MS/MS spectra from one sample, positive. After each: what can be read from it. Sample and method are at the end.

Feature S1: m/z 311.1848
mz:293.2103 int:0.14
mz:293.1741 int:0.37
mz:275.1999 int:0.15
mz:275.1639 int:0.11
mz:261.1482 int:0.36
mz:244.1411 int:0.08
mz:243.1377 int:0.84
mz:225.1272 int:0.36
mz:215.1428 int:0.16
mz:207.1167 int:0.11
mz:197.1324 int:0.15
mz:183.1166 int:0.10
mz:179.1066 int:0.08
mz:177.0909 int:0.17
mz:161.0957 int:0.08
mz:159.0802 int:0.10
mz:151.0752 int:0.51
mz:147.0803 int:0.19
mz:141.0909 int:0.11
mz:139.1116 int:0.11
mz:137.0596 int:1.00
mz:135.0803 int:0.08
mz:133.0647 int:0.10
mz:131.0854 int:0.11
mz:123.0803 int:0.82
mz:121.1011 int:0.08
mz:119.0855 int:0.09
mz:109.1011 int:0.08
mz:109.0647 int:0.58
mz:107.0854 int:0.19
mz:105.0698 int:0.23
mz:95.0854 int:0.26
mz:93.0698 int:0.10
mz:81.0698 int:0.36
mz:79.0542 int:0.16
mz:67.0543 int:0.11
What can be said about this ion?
Ion formula C17H27O5+; adduct and structure open. Estimated probability 1.00. Elutes at 4.3 min.
Annotated peaks: m/z 67.0543 C5H7+; m/z 79.0542 C6H7+; m/z 81.0698 C6H9+; m/z 93.0698 C7H9+; m/z 95.0854 C7H11+; m/z 105.0698 C8H9+; m/z 107.0854 C8H11+; m/z 109.0647 C7H9O+; m/z 109.1011 C8H13+; m/z 119.0855 C9H11+ (C8H16O5 lost); m/z 123.0803 C8H11O+ (C9H16O4 lost); m/z 131.0854 C10H11+ (C7H16O5 lost); m/z 133.0647 C9H9O+ (C8H18O4 lost); m/z 135.0803 C9H11O+ (C8H16O4 lost); m/z 137.0596 C8H9O2+ (C9H18O3 lost); m/z 139.1116 C9H15O+ (C8H12O4 lost); m/z 141.0909 C8H13O2+ (C9H14O3 lost); m/z 147.0803 C10H11O+ (C7H16O4 lost); m/z 151.0752 C9H11O2+ (C8H16O3 lost); m/z 159.0802 C11H11O+ (C6H16O4 lost); m/z 161.0957 C11H13O+ (C6H14O4 lost); m/z 177.0909 C11H13O2+ (C6H14O3 lost); m/z 179.1066 C11H15O2+ (C6H12O3 lost); m/z 183.1166 C14H15+ (C3H12O5 lost); m/z 197.1324 C15H17+ (C2H10O5 lost); m/z 207.1167 C16H15+ (CH12O5 lost); m/z 215.1428 C15H19O+ (C2H8O4 lost); m/z 225.1272 C16H17O+ (CH10O4 lost); m/z 243.1377 C16H19O2+ (CH8O3 lost); m/z 261.1482 C16H21O3+ (CH6O2 lost); m/z 275.1639 C17H23O3+ (2 H2O lost); m/z 293.1741 C17H25O4+ (H2O lost)

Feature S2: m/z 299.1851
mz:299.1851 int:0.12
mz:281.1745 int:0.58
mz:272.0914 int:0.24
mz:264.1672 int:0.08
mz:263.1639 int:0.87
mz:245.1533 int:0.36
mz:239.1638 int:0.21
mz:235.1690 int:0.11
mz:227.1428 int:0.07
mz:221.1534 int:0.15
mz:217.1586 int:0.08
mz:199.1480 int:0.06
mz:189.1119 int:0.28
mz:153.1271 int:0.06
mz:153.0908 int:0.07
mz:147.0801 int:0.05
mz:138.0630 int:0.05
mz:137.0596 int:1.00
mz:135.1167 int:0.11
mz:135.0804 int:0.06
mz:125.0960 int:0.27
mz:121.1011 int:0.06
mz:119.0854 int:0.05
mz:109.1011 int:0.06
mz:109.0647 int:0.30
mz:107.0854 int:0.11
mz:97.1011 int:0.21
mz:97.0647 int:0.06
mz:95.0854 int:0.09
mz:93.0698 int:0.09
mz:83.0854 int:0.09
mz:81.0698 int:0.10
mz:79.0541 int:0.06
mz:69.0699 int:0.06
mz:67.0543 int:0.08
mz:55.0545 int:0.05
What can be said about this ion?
Ion formula C16H27O5+; adduct and structure open. Estimated probability 0.99. Elutes at 4.3 min.
Annotated peaks: m/z 55.0545 C4H7+; m/z 67.0543 C5H7+; m/z 69.0699 C5H9+; m/z 79.0541 C6H7+; m/z 81.0698 C6H9+; m/z 83.0854 C6H11+; m/z 93.0698 C7H9+; m/z 95.0854 C7H11+; m/z 97.0647 C6H9O+; m/z 97.1011 C7H13+; m/z 107.0854 C8H11+ (C8H16O5 lost); m/z 109.0647 C7H9O+ (C9H18O4 lost); m/z 109.1011 C8H13+ (C8H14O5 lost); m/z 119.0854 C9H11+ (C7H16O5 lost); m/z 125.0960 C8H13O+ (C8H14O4 lost); m/z 135.0804 C9H11O+ (C7H16O4 lost); m/z 135.1167 C10H15+ (C6H12O5 lost); m/z 137.0596 C8H9O2+ (C8H18O3 lost); m/z 147.0801 C10H11O+ (C6H16O4 lost); m/z 153.0908 C9H13O2+ (C7H14O3 lost); m/z 153.1271 C10H17O+ (C6H10O4 lost); m/z 189.1119 C9H17O4+ (C7H10O lost); m/z 199.1480 C15H19+ (CH8O5 lost); m/z 217.1586 C15H21O+ (CH6O4 lost); m/z 221.1534 C14H21O2+ (C2H6O3 lost); m/z 227.1428 C16H19O+ (H8O4 lost); m/z 235.1690 C15H23O2+ (CH2O2 + H2O lost); m/z 239.1638 C14H23O3+ (C2H4O2 lost); m/z 245.1533 C16H21O2+ (3 H2O lost); m/z 263.1639 C16H23O3+ (2 H2O lost); m/z 281.1745 C16H25O4+ (H2O lost); m/z 299.1851 C16H27O5+ (precursor)

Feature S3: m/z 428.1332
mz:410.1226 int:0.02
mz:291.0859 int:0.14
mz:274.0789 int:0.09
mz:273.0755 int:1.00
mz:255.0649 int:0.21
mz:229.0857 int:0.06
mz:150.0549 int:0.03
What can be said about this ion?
Ion formula C22H22NO8+; adduct and structure open. Estimated probability 0.98. Elutes at 4.6 min.
Annotated peaks: m/z 229.0857 C14H13O3+ (C8H9NO5 lost); m/z 255.0649 C15H11O4+ (C7H11NO4 lost); m/z 273.0755 C15H13O5+ (C7H9NO3 lost); m/z 291.0859 C15H15O6+ (C7H7NO2 lost)

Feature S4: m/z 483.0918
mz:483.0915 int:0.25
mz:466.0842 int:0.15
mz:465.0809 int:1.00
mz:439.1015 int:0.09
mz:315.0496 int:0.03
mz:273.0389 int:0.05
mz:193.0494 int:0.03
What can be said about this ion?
The ion is best explained as C24H19O11+. Elutes at 4.3 min.
Annotated peaks: m/z 273.0389 C14H9O6+; m/z 439.1015 C23H19O9+ (CO2 lost); m/z 465.0809 C24H17O10+ (H2O lost); m/z 483.0915 C24H19O11+ (precursor)

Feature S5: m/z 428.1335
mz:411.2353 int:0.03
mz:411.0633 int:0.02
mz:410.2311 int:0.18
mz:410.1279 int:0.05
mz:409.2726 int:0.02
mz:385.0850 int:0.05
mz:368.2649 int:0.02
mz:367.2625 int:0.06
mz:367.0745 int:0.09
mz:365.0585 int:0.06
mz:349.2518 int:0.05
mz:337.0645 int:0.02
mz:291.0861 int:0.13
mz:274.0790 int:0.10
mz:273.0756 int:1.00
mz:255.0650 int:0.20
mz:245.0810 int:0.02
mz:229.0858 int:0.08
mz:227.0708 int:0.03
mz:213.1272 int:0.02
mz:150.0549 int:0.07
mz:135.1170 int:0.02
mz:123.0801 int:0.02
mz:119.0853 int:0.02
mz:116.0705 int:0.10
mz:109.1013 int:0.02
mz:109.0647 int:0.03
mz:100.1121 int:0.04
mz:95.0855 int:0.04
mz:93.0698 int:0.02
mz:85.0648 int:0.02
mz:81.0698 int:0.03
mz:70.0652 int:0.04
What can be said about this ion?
Ion formula C22H22NO8+; adduct and structure open. Estimated probability 0.98. Elutes at 4.2 min.
Annotated peaks: m/z 116.0705 C5H10NO2+; m/z 150.0549 C8H8NO2+; m/z 229.0858 C14H13O3+ (C8H9NO5 lost); m/z 255.0650 C15H11O4+ (C7H11NO4 lost); m/z 273.0756 C15H13O5+ (C7H9NO3 lost); m/z 291.0861 C15H15O6+ (C7H7NO2 lost)

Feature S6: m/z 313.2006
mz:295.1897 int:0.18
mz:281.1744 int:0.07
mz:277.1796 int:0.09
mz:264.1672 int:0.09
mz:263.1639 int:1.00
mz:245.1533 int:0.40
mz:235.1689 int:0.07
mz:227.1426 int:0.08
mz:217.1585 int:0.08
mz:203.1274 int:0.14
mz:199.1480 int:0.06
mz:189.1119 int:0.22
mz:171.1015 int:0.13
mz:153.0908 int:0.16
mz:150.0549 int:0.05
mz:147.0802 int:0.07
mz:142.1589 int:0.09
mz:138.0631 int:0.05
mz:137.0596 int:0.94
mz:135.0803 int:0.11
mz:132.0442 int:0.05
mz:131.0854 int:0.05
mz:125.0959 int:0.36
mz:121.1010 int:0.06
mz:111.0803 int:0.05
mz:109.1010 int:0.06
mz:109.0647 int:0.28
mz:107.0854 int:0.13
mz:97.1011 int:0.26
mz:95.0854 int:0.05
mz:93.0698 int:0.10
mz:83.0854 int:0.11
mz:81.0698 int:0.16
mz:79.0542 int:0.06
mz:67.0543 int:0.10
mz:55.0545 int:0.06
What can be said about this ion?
Ion formula C17H29O5+; adduct and structure open. Estimated probability 0.99. Elutes at 4.4 min.
Annotated peaks: m/z 55.0545 C4H7+; m/z 67.0543 C5H7+; m/z 79.0542 C6H7+; m/z 81.0698 C6H9+; m/z 83.0854 C6H11+; m/z 93.0698 C7H9+; m/z 95.0854 C7H11+; m/z 97.1011 C7H13+; m/z 107.0854 C8H11+; m/z 109.0647 C7H9O+; m/z 109.1010 C8H13+; m/z 111.0803 C7H11O+; m/z 125.0959 C8H13O+ (C9H16O4 lost); m/z 131.0854 C10H11+ (C7H18O5 lost); m/z 135.0803 C9H11O+ (C8H18O4 lost); m/z 137.0596 C8H9O2+ (C9H20O3 lost); m/z 147.0802 C10H11O+ (C7H18O4 lost); m/z 153.0908 C9H13O2+ (C8H16O3 lost); m/z 171.1015 C9H15O3+ (C8H14O2 lost); m/z 189.1119 C9H17O4+ (C8H12O lost); m/z 199.1480 C15H19+ (C2H10O5 lost); m/z 203.1274 C10H19O4+ (C7H10O lost); m/z 217.1585 C15H21O+ (C2H8O4 lost); m/z 227.1426 C16H19O+ (CH10O4 lost); m/z 235.1689 C15H23O2+ (C2H6O3 lost); m/z 245.1533 C16H21O2+ (CH8O3 lost); m/z 263.1639 C16H23O3+ (CH6O2 lost); m/z 277.1796 C17H25O3+ (2 H2O lost); m/z 281.1744 C16H25O4+ (CH4O lost); m/z 295.1897 C17H27O4+ (H2O lost)

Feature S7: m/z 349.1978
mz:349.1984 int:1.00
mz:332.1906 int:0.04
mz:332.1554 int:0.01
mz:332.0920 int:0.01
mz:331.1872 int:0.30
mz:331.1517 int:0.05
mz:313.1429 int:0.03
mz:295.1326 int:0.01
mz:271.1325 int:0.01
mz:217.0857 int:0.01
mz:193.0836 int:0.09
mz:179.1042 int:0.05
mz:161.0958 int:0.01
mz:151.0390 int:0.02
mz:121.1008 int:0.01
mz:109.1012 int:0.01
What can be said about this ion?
C18H30NaO5+; most likely C18H30O5 as [M+Na]+. No structure assigned. Estimated probability 0.96. Elutes at 4.2 min.
Annotated peaks: m/z 151.0390 C8H7O3+ (C10H23NaO2 lost); m/z 179.1042 C9H16NaO2+ (C9H14O3 lost); m/z 193.0836 C9H14NaO3+ (C9H16O2 lost); m/z 331.1872 C18H28NaO4+ (H2O lost); m/z 349.1984 C18H30NaO5+ (precursor)
Possible structures for C18H30O5 [M+Na]+ (probability): 2,3-Dinor-PGE1, CCCCCC(O)C=CC1C(O)CC(=O)C1CCCCC(=O)O 7%; 16-D1c-PhytoP, CCC(O)C=CC1C(=O)CC(O)C1CCCCCCCC(=O)O 7%; none of these 86%

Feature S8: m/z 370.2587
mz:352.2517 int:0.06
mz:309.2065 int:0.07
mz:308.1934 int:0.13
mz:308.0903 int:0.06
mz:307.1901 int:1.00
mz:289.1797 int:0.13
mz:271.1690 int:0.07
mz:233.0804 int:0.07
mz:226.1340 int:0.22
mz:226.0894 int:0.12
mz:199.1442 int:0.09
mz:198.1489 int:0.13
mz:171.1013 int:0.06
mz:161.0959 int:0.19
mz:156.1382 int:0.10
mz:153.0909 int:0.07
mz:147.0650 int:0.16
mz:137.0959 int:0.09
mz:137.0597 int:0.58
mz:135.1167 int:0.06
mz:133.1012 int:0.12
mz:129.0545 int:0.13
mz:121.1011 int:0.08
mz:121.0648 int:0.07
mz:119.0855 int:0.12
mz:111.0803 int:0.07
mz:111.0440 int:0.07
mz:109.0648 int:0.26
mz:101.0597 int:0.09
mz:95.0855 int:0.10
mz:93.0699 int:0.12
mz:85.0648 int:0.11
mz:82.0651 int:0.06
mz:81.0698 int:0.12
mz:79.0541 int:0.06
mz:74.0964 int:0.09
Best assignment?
C20H36NO5+; most likely C20H32O5 as [M+NH4]+. No structure assigned. Estimated probability 0.84. Elutes at 4.2 min.
Annotated peaks: m/z 79.0541 C6H7+; m/z 81.0698 C6H9+; m/z 85.0648 C5H9O+; m/z 93.0699 C7H9+; m/z 95.0855 C7H11+; m/z 101.0597 C5H9O2+; m/z 109.0648 C7H9O+; m/z 111.0440 C6H7O2+; m/z 111.0803 C7H11O+; m/z 119.0855 C9H11+; m/z 121.0648 C8H9O+; m/z 129.0545 C6H9O3+; m/z 133.1012 C10H13+; m/z 135.1167 C10H15+; m/z 137.0597 C8H9O2+; m/z 137.0959 C9H13O+; m/z 147.0650 C6H11O4+; m/z 153.0909 C9H13O2+; m/z 156.1382 C9H18NO+; m/z 161.0959 C11H13O+; m/z 171.1013 C9H15O3+ (C11H21NO2 lost); m/z 198.1489 C11H20NO2+ (C9H16O3 lost); m/z 271.1690 C18H23O2+ (C2H13NO3 lost); m/z 289.1797 C18H25O3+ (C2H11NO2 lost); m/z 307.1901 C18H27O4+ (C2H9NO lost); m/z 309.2065 C18H29O4+ (C2H7NO lost)

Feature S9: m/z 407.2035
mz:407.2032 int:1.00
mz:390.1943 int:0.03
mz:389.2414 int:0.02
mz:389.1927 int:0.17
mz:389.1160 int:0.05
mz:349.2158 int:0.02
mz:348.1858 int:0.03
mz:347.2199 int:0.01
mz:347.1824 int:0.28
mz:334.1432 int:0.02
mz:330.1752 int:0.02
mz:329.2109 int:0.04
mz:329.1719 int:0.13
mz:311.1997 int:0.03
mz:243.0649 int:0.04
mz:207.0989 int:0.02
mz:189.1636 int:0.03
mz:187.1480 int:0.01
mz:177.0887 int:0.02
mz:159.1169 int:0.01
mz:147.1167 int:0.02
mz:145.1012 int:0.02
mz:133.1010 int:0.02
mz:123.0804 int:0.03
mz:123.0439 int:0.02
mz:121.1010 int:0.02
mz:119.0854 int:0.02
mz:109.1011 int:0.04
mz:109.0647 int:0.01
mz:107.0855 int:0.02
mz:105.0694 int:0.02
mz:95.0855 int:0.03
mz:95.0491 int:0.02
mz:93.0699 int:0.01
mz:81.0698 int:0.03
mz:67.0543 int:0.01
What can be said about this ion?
C20H32NaO7+; most likely C20H32O7 as [M+Na]+. No structure assigned. Estimated probability 0.98. Elutes at 4.5 min.
Annotated peaks: m/z 67.0543 C5H7+; m/z 81.0698 C6H9+; m/z 93.0699 C7H9+; m/z 95.0491 C6H7O+; m/z 95.0855 C7H11+; m/z 105.0694 C8H9+; m/z 107.0855 C8H11+; m/z 109.0647 C7H9O+; m/z 109.1011 C8H13+; m/z 119.0854 C9H11+; m/z 123.0439 C7H7O2+; m/z 123.0804 C8H11O+; m/z 133.1010 C10H13+; m/z 145.1012 C11H13+; m/z 147.1167 C11H15+; m/z 159.1169 C12H15+; m/z 177.0887 C9H14NaO2+; m/z 187.1480 C14H19+; m/z 189.1636 C14H21+; m/z 207.0989 C10H16NaO3+; m/z 329.1719 C18H26NaO4+ (C2H6O3 lost); m/z 347.1824 C18H28NaO5+ (C2H4O2 lost); m/z 389.1927 C20H30NaO6+ (H2O lost); m/z 407.2032 C20H32NaO7+ (precursor)

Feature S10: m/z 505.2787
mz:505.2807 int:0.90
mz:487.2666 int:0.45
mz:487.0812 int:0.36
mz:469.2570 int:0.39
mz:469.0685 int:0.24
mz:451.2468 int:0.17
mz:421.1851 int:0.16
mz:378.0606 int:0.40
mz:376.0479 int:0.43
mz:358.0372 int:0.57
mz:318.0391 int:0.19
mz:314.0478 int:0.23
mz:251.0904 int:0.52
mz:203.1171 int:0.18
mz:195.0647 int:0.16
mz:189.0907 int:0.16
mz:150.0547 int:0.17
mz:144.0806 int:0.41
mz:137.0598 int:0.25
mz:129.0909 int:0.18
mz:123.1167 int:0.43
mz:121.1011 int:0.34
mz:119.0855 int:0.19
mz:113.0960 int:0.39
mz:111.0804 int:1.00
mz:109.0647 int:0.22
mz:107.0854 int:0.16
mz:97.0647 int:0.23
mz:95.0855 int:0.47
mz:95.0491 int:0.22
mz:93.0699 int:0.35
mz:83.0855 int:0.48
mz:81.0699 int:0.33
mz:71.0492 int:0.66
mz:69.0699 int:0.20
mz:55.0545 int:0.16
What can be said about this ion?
Ion formula C28H41O8+; adduct and structure open. Estimated probability 0.93. Elutes at 4.5 min.
Annotated peaks: m/z 55.0545 C4H7+; m/z 69.0699 C5H9+; m/z 71.0492 C4H7O+; m/z 81.0699 C6H9+; m/z 83.0855 C6H11+; m/z 93.0699 C7H9+; m/z 95.0491 C6H7O+; m/z 95.0855 C7H11+; m/z 97.0647 C6H9O+; m/z 107.0854 C8H11+; m/z 109.0647 C7H9O+; m/z 111.0804 C7H11O+; m/z 113.0960 C7H13O+; m/z 119.0855 C9H11+; m/z 123.1167 C9H15+; m/z 129.0909 C7H13O2+; m/z 137.0598 C8H9O2+; m/z 189.0907 C12H13O2+; m/z 195.0647 C10H11O4+; m/z 251.0904 C13H15O5+; m/z 421.1851 C22H29O8+ (C6H12 lost); m/z 451.2468 C28H35O5+ (3 H2O lost); m/z 469.2570 C28H37O6+ (2 H2O lost); m/z 505.2807 C28H41O8+ (precursor)

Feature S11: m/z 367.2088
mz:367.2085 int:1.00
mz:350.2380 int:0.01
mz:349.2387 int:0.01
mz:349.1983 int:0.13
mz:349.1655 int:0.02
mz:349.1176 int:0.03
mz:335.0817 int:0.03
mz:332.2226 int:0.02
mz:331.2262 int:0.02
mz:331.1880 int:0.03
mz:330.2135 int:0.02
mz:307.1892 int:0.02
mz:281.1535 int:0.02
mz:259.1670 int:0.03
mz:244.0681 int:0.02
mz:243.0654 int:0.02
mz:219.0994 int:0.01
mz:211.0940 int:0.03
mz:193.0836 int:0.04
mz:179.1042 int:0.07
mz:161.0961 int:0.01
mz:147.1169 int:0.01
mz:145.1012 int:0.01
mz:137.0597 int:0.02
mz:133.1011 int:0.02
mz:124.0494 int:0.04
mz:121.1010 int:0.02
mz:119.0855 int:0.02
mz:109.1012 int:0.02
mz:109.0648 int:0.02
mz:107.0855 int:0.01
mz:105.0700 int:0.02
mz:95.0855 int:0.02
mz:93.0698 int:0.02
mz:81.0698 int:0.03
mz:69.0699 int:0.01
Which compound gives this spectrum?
C18H32NaO6+; most likely C18H32O6 as [M+Na]+. No structure assigned. Estimated probability 0.99. Elutes at 4.2 min.
Annotated peaks: m/z 69.0699 C5H9+; m/z 81.0698 C6H9+; m/z 93.0698 C7H9+; m/z 95.0855 C7H11+; m/z 105.0700 C8H9+; m/z 107.0855 C8H11+; m/z 109.0648 C7H9O+; m/z 109.1012 C8H13+; m/z 119.0855 C9H11+; m/z 133.1011 C10H13+; m/z 137.0597 C8H9O2+; m/z 145.1012 C11H13+; m/z 147.1169 C11H15+; m/z 161.0961 C11H13O+; m/z 179.1042 C9H16NaO2+ (C9H16O4 lost); m/z 193.0836 C9H14NaO3+ (C9H18O3 lost); m/z 211.0940 C9H16NaO4+ (C9H16O2 lost); m/z 219.0994 C11H16NaO3+ (C7H16O3 lost); m/z 259.1670 C15H24NaO2+ (C3H8O4 lost); m/z 307.1892 C18H27O4+ (H5NaO2 lost); m/z 349.1983 C18H30NaO5+ (H2O lost); m/z 367.2085 C18H32NaO6+ (precursor)

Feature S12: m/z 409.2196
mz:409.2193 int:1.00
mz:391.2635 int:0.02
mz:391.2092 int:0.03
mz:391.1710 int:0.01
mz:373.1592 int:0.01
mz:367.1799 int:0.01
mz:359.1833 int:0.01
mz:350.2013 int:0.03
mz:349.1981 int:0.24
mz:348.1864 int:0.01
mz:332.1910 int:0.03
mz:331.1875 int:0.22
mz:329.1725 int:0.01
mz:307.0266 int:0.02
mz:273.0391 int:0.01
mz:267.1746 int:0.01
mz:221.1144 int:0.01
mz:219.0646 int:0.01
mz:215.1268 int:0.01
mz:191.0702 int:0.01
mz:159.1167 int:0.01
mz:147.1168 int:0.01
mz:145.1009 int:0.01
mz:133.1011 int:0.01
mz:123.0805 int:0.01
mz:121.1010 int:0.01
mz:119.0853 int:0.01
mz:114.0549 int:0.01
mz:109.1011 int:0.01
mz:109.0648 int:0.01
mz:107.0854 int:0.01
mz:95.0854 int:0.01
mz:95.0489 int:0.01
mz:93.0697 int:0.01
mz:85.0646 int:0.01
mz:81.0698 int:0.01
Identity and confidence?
Level 3: related to the [M+Na]+ ion of Grayanotoxin I, CC(=O)OC1C2CCC3C(C)(O)C4CC(O)C(C)(C)C4(O)C(O)CC13CC2(C)O, with -C2H2 (-26.0157 Da). Ion C20H34NaO7+, neutral C20H34O7. The scaffold is a hypothesis. Elutes at 4.4 min.
Annotated peaks: m/z 81.0698 C6H9+; m/z 85.0646 C5H9O+; m/z 93.0697 C7H9+; m/z 95.0854 C7H11+; m/z 107.0854 C8H11+; m/z 109.0648 C7H9O+; m/z 109.1011 C8H13+; m/z 119.0853 C9H11+; m/z 133.1011 C10H13+; m/z 145.1009 C11H13+; m/z 159.1167 C12H15+; m/z 331.1875 C18H28NaO4+ (C2H6O3 lost); m/z 349.1981 C18H30NaO5+ (C2H4O2 lost); m/z 391.2092 C20H32NaO6+ (H2O lost); m/z 409.2193 C20H34NaO7+ (precursor)

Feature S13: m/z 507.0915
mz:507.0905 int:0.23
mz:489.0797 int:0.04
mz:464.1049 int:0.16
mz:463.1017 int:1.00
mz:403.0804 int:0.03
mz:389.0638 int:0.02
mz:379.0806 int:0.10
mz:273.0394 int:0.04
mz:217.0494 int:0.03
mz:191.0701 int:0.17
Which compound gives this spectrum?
Tentative composition C26H19O11+. Estimated probability 0.68. Elutes at 4.2 min.
Annotated peaks: m/z 191.0701 C11H11O3+; m/z 273.0394 C14H9O6+; m/z 379.0806 C21H15O7+ (C5H4O4 lost); m/z 463.1017 C25H19O9+ (CO2 lost); m/z 489.0797 C26H17O10+ (H2O lost); m/z 507.0905 C26H19O11+ (precursor)

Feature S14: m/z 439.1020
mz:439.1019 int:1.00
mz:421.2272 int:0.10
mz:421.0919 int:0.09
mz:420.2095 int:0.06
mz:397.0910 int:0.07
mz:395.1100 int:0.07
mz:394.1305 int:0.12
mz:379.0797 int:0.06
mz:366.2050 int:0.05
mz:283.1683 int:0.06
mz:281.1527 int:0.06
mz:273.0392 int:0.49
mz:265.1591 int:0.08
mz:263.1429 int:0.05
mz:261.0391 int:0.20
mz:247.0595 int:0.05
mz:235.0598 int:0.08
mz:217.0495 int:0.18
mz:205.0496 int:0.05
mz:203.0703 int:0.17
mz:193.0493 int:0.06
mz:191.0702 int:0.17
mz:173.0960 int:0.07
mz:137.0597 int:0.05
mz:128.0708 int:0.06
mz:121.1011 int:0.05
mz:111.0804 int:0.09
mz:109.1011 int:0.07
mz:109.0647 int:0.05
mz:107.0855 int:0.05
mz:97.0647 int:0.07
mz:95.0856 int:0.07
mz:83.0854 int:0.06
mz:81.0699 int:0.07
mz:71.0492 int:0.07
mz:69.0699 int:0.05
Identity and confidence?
Tentative composition C23H19O9+. Estimated probability 0.82. Elutes at 4.2 min.
Annotated peaks: m/z 69.0699 C5H9+; m/z 71.0492 C4H7O+; m/z 81.0699 C6H9+; m/z 95.0856 C7H11+; m/z 97.0647 C6H9O+; m/z 107.0855 C8H11+; m/z 109.0647 C7H9O+; m/z 111.0804 C7H11O+; m/z 137.0597 C8H9O2+; m/z 173.0960 C12H13O+; m/z 191.0702 C11H11O3+; m/z 193.0493 C10H9O4+; m/z 203.0703 C12H11O3+; m/z 205.0496 C11H9O4+; m/z 217.0495 C12H9O4+; m/z 235.0598 C12H11O5+; m/z 247.0595 C13H11O5+ (C10H8O4 lost); m/z 261.0391 C13H9O6+ (C10H10O3 lost); m/z 273.0392 C14H9O6+ (C9H10O3 lost); m/z 379.0797 C21H15O7+ (C2H4O2 lost); m/z 397.0910 C21H17O8+ (C2H2O lost); m/z 421.0919 C23H17O8+ (H2O lost); m/z 439.1019 C23H19O9+ (precursor)

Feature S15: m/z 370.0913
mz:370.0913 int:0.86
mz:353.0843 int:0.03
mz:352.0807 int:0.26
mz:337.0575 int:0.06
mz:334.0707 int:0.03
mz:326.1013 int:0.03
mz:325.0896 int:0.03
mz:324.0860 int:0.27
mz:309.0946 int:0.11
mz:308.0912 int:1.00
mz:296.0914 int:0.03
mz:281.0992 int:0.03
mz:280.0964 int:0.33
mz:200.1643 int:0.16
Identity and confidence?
Ion formula C19H16NO7+; adduct and structure open. Estimated probability 0.99. Elutes at 4.6 min.
Annotated peaks: m/z 280.0964 C17H14NO3+ (C2H2O4 lost); m/z 308.0912 C18H14NO4+ (CH2O3 lost); m/z 324.0860 C18H14NO5+ (CH2O2 lost); m/z 352.0807 C19H14NO6+ (H2O lost); m/z 370.0913 C19H16NO7+ (precursor)

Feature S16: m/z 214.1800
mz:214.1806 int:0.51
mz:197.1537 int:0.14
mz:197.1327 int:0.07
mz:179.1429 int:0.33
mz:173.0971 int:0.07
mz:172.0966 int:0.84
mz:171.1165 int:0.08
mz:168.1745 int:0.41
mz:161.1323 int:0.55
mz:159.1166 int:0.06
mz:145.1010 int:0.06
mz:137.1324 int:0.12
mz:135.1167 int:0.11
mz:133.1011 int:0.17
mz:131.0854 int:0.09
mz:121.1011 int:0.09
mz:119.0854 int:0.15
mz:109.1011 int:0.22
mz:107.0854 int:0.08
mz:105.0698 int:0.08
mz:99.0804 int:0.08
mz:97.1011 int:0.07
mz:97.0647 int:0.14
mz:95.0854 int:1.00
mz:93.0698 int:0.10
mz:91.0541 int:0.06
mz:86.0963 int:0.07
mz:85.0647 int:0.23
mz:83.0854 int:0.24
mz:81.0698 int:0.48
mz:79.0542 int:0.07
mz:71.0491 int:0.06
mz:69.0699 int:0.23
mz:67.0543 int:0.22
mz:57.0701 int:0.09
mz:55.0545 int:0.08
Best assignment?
Ion formula C12H24NO2+; adduct and structure open. Estimated probability 0.99. Elutes at 4.5 min.
Annotated peaks: m/z 55.0545 C4H7+ (C8H17NO2 lost); m/z 57.0701 C4H9+ (C8H15NO2 lost); m/z 67.0543 C5H7+ (C7H17NO2 lost); m/z 69.0699 C5H9+ (C7H15NO2 lost); m/z 71.0491 C4H7O+ (C8H17NO lost); m/z 79.0542 C6H7+ (C6H17NO2 lost); m/z 81.0698 C6H9+ (C6H15NO2 lost); m/z 83.0854 C6H11+ (C6H13NO2 lost); m/z 85.0647 C5H9O+ (C7H15NO lost); m/z 91.0541 C7H7+ (C5H17NO2 lost); m/z 93.0698 C7H9+ (C5H15NO2 lost); m/z 95.0854 C7H11+ (C5H13NO2 lost); m/z 97.0647 C6H9O+ (C6H15NO lost); m/z 97.1011 C7H13+ (C5H11NO2 lost); m/z 99.0804 C6H11O+ (C6H13NO lost); m/z 105.0698 C8H9+ (C4H15NO2 lost); m/z 107.0854 C8H11+ (C4H13NO2 lost); m/z 109.1011 C8H13+ (C4H11NO2 lost); m/z 119.0854 C9H11+ (C3H13NO2 lost); m/z 133.1011 C10H13+ (C2H11NO2 lost); m/z 135.1167 C10H15+ (C2H9NO2 lost); m/z 137.1324 C10H17+ (C2H7NO2 lost); m/z 161.1323 C12H17+ (2 H2O + NH3 lost); m/z 168.1745 C11H22N+ (CH2O2 lost); m/z 179.1429 C12H19O+ (H2O + NH3 lost); m/z 197.1537 C12H21O2+ (NH3 lost); m/z 214.1806 C12H24NO2+ (precursor)

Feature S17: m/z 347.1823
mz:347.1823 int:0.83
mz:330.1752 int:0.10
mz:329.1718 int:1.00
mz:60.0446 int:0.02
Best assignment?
C18H28NaO5+; most likely C18H28O5 as [M+Na]+. No structure assigned. Estimated probability 0.96. Elutes at 4.2 min.
Annotated peaks: m/z 329.1718 C18H26NaO4+ (H2O lost); m/z 347.1823 C18H28NaO5+ (precursor)
Possible structures for C18H28O5 [M+Na]+ (probability): Hymeglusin, CC(=CC(=O)O)C=C(C)CC(C)CCCCC1OC(=O)C1CO 24%; CCC1C(=O)CC(O)C1C=CC(O)CC=CCCCCC(=O)O 7%; CCC(O)C=CC1C(O)CC(=O)C1CC=CCCCCC(=O)O 4%; CCC=CCC1C(O)CC(=O)C1C=CC(O)CCCCC(=O)O 4%; none of these 61%

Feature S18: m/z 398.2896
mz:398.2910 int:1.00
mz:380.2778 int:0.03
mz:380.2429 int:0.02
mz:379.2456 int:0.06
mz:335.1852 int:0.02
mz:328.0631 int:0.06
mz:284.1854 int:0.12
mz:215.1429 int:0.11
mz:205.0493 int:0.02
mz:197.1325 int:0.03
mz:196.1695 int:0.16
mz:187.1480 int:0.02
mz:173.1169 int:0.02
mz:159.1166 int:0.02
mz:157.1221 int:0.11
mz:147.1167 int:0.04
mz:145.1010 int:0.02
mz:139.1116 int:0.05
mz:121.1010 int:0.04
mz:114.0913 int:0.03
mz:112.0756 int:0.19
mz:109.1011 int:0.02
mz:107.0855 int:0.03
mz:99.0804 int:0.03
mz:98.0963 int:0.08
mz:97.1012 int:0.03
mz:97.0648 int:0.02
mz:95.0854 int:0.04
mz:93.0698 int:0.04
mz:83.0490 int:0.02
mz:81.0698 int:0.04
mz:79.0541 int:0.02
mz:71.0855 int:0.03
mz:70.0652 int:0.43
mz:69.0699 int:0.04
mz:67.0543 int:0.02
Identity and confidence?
Tentative composition C22H40NO5+. Estimated probability 0.81. Elutes at 4.4 min.
Annotated peaks: m/z 67.0543 C5H7+; m/z 69.0699 C5H9+; m/z 70.0652 C4H8N+; m/z 71.0855 C5H11+; m/z 79.0541 C6H7+; m/z 81.0698 C6H9+; m/z 83.0490 C5H7O+; m/z 93.0698 C7H9+; m/z 95.0854 C7H11+; m/z 97.0648 C6H9O+; m/z 97.1012 C7H13+; m/z 98.0963 C6H12N+; m/z 99.0804 C6H11O+; m/z 107.0855 C8H11+; m/z 109.1011 C8H13+; m/z 112.0756 C6H10NO+; m/z 114.0913 C6H12NO+; m/z 139.1116 C9H15O+; m/z 145.1010 C11H13+; m/z 147.1167 C11H15+; m/z 157.1221 C9H17O2+; m/z 159.1166 C12H15+; m/z 173.1169 C9H17O3+; m/z 187.1480 C14H19+; m/z 196.1695 C12H22NO+; m/z 197.1325 C15H17+; m/z 215.1429 C15H19O+ (C7H21NO4 lost); m/z 284.1854 C15H26NO4+ (C7H14O lost); m/z 380.2778 C22H38NO4+ (H2O lost); m/z 398.2910 C22H40NO5+ (precursor)

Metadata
Organism or sample type: Alternaria
MS platform: Q Exactive
This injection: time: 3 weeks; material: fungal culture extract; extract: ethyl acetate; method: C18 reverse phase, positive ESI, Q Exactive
Title: Chemical and Genetic Fungal Diversity
MassIVE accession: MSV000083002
